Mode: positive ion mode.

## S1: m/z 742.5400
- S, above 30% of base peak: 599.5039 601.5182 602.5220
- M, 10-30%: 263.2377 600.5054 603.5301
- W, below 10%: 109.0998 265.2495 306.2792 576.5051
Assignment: Lipid: PE 36:3 (C41H76NO8P, [M+H]+). Only the total of carbons and double bonds is known. Retention 9.1 min.
Annotated peaks: 601.5182 C39H69O4+; 599.5039 C39H67O4+; 306.2792 C20H36NO+; 263.2377 C18H31O+

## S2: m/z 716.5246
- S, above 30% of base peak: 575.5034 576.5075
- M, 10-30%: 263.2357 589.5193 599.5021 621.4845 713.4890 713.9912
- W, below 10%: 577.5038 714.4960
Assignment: phosphatidylethanolamine; PE 34:2; C39H74NO8P; [M+H]+. Sum composition; the individual chains are not resolved. Retention 10.4 min.
Annotated peaks: 621.4845 C34H70O7P+ loss of C5H5NO; 589.5193 C38H69O4+; 575.5034 C37H67O4+; 263.2357 C18H31O+

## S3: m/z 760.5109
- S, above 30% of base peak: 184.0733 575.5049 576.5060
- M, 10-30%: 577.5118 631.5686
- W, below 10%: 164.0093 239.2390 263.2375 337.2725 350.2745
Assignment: Level 3: PS 34:2 | C40H74NO10P | [M+H]+. Retention 10.1 min.
Annotated peaks: 575.5049 C37H67O4+; 337.2725 C21H37O3+; 263.2375 C18H31O+

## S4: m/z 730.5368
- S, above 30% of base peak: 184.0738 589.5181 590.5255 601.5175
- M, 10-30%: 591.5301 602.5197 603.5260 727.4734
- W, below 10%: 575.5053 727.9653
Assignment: The ion is C40H77NO8P+. (p = 0.99). Retention 10.4 min.
Annotated peaks: 601.5175 C39H69O4+; 590.5255 C34H73NO4P+; 589.5181 C38H69O4+; 575.5053 C37H67O4+; 184.0738 C5H15NO4P+

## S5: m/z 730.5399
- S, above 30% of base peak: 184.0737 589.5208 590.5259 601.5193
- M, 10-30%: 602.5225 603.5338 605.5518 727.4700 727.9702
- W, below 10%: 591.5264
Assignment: The ion is C40H77NO8P+. Class: Glycerophospholipids. (p = 0.99). Retention 10.4 min.
Annotated peaks: 605.5518 C39H73O4+; 603.5338 C39H71O4+; 601.5193 C39H69O4+; 589.5208 C38H69O4+; 184.0737 C5H15NO4P+

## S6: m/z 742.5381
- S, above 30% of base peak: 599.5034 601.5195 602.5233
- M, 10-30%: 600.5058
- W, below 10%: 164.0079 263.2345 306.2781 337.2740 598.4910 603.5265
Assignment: Lipid: PE 36:3 (C41H76NO8P, [M+H]+). Sum composition; the individual chains are not resolved. Retention 9.1 min.
Annotated peaks: 601.5195 C39H69O4+; 599.5034 C39H67O4+; 337.2740 C21H37O3+; 306.2781 C20H36NO+

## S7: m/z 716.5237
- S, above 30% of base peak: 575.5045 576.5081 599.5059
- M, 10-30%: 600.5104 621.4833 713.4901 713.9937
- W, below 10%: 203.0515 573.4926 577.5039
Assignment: The ion is C39H75NO8P+. Class: Glycerophospholipids. (p = 1.00). Retention 10.5 min.
Annotated peaks: 621.4833 C34H70O7P+ loss of C5H5NO; 575.5045 C37H67O4+

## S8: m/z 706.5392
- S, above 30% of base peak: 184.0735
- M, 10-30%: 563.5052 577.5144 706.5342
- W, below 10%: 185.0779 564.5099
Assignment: phosphatidylcholine; PC 30:0; C38H76NO8P; [M+H]+. Sum composition; the individual chains are not resolved. Retention 10.4 min.
Annotated peaks: 706.5342 C38H77NO8P+ (precursor); 563.5052 C36H67O4+; 184.0735 C5H15NO4P+

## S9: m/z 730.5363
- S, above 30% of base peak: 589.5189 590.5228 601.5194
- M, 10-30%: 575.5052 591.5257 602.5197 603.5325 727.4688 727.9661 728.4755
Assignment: The ion is C40H77NO8P+. Class: Glycerophospholipids. (p = 1.00). Retention 10.2 min.
Annotated peaks: 603.5325 C39H71O4+; 601.5194 C39H69O4+; 589.5189 C38H69O4+; 575.5052 C37H67O4+

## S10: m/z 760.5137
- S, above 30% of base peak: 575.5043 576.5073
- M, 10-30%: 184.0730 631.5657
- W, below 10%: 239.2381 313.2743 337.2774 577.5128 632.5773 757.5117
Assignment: PS 34:2, C40H74NO10P, [M+H]+; phosphatidylserine by its class-specific fragments. Only the total of carbons and double bonds is known. Retention 10.2 min.
Annotated peaks: 575.5043 C37H67O4+; 313.2743 C19H37O3+

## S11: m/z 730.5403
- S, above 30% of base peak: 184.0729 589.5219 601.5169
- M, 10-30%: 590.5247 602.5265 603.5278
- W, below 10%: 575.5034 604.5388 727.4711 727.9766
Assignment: The ion is C40H77NO8P+. Class: Glycerophospholipids. (p = 0.99). Retention 10.6 min.
Annotated peaks: 602.5265 C35H73NO4P+; 601.5169 C39H69O4+; 575.5034 C37H67O4+; 184.0729 C5H15NO4P+

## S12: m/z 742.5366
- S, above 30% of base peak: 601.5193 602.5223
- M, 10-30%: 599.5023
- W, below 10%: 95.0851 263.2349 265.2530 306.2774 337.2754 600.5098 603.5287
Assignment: Lipid: PE 36:3 (C41H76NO8P, [M+H]+). Sum composition; the individual chains are not resolved. Retention 9.2 min.
Annotated peaks: 601.5193 C39H69O4+; 600.5098 C35H71NO4P+; 599.5023 C39H67O4+; 306.2774 C20H36NO+; 265.2530 C18H33O+; 95.0851 C7H11+

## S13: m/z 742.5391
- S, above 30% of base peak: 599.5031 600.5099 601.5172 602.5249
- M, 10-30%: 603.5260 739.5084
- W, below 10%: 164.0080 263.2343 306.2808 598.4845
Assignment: phosphatidylethanolamine; PE 36:3; C41H76NO8P; [M+H]+. Sum composition; the individual chains are not resolved. Retention 9.1 min.
Annotated peaks: 602.5249 C35H73NO4P+; 601.5172 C39H69O4+; 600.5099 C35H71NO4P+; 599.5031 C39H67O4+; 598.4845 C38H64NO4+

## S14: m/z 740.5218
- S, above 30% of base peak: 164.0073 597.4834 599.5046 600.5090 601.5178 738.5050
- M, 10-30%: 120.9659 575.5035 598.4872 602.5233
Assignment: [M+H]+ of PE 36:4, C41H74NO8P (rule-based lipid annotation). Only the total of carbons and double bonds is known. Retention 9.0 min.
Annotated peaks: 601.5178 C39H69O4+; 599.5046 C39H67O4+; 597.4834 C32H70O7P+; 575.5035 C37H67O4+

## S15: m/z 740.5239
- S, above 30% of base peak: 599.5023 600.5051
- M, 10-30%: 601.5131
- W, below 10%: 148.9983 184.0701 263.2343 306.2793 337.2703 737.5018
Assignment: phosphatidylethanolamine; PE 36:4; C41H74NO8P; [M+H]+. Retention 10.7 min.
Annotated peaks: 599.5023 C39H67O4+; 306.2793 C20H36NO+

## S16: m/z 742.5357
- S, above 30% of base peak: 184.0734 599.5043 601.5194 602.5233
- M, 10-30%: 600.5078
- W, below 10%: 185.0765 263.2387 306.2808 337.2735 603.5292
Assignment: The ion is C41H77NO8P+. Class: Glycerophospholipids. (p = 0.99). Retention 9.8 min.
Annotated peaks: 601.5194 C39H69O4+; 599.5043 C39H67O4+; 337.2735 C21H37O3+; 184.0734 C5H15NO4P+

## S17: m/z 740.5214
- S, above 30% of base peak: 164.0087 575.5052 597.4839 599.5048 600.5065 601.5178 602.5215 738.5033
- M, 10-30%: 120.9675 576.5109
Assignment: [M+H]+ of PE 36:4, C41H74NO8P (rule-based lipid annotation). Retention 9.0 min.
Annotated peaks: 601.5178 C39H69O4+; 599.5048 C39H67O4+; 597.4839 C32H70O7P+; 120.9675 C2H2O4P+

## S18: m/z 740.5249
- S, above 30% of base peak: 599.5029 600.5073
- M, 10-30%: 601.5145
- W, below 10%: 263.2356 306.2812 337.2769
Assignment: Level 3: PE 36:4 | C41H74NO8P | [M+H]+. Retention 10.8 min.
Annotated peaks: 599.5029 C39H67O4+; 263.2356 C18H31O+

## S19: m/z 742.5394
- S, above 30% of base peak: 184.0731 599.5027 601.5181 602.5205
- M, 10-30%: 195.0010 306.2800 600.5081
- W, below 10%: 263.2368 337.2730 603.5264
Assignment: The ion is C41H77NO8P+. Class: Glycerophospholipids. (p = 0.99). Retention 10.0 min.
Annotated peaks: 601.5181 C39H69O4+; 599.5027 C39H67O4+; 337.2730 C21H37O3+; 306.2800 C20H36NO+; 263.2368 C18H31O+; 184.0731 C5H15NO4P+

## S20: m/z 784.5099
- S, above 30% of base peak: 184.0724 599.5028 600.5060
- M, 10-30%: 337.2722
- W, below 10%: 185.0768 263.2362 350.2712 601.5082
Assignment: Fragments are those of a phosphatidylserine. Mass fits PS 36:4, C42H74NO10P, as [M+H]+. Sum composition; the individual chains are not resolved. Retention 8.7 min.
Annotated peaks: 599.5028 C39H67O4+; 337.2722 C21H37O3+; 263.2362 C18H31O+

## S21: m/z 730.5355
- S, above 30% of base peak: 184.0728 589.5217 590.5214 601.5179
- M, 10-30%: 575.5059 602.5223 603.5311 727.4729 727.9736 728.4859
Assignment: The ion is C40H77NO8P+. Class: Glycerophospholipids. (p = 0.99). Retention 10.5 min.
Annotated peaks: 603.5311 C39H71O4+; 601.5179 C39H69O4+; 184.0728 C5H15NO4P+

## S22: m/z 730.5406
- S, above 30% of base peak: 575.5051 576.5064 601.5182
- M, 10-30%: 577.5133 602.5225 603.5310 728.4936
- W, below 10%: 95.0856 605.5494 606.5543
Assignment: The ion is C40H77NO8P+. Class: Glycerophospholipids. (p = 0.99). Retention 9.9 min.
Annotated peaks: 605.5494 C39H73O4+; 603.5310 C39H71O4+; 601.5182 C39H69O4+; 575.5051 C37H67O4+; 95.0856 C7H11+

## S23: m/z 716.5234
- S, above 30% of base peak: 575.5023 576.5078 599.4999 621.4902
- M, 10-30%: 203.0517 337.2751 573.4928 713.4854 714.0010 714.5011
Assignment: The ion is C39H75NO8P+. (p = 1.00). Retention 10.5 min.
Annotated peaks: 621.4902 C37H68NO4P+•; 575.5023 C37H67O4+; 337.2751 C21H37O3+

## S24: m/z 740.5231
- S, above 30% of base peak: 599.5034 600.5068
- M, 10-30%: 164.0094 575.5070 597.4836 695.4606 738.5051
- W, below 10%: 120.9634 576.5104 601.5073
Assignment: Lipid: PE 36:4 (C41H74NO8P, [M+H]+). Sum composition; the individual chains are not resolved. Retention 8.9 min.
Annotated peaks: 695.4606 C39H68O8P+ loss of C2H7N; 599.5034 C39H67O4+; 597.4836 C32H70O7P+; 575.5070 C40H65NO+•

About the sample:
Source given for the study: food metagenome
Mass spectrometer: maXis
Preparation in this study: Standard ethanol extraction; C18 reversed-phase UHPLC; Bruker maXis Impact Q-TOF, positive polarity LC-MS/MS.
Study design: Global FoodOmics survey of metabolites in many fruits and vegetables, extracted with ethanol. Each run is a different food item, with no experimental treatment groups, plus blanks and a standard mix.
Run details: method: C18 RP-UHPLC, positive mode, maXis Impact; extract: ethanol; treatment: cooked; material: cherry
Dataset: GFOP - Food - Plate12 fruit vegetable
Keywords: Global FoodOmics, food, fruit, vegetable, GFOP, metabolome
MassIVE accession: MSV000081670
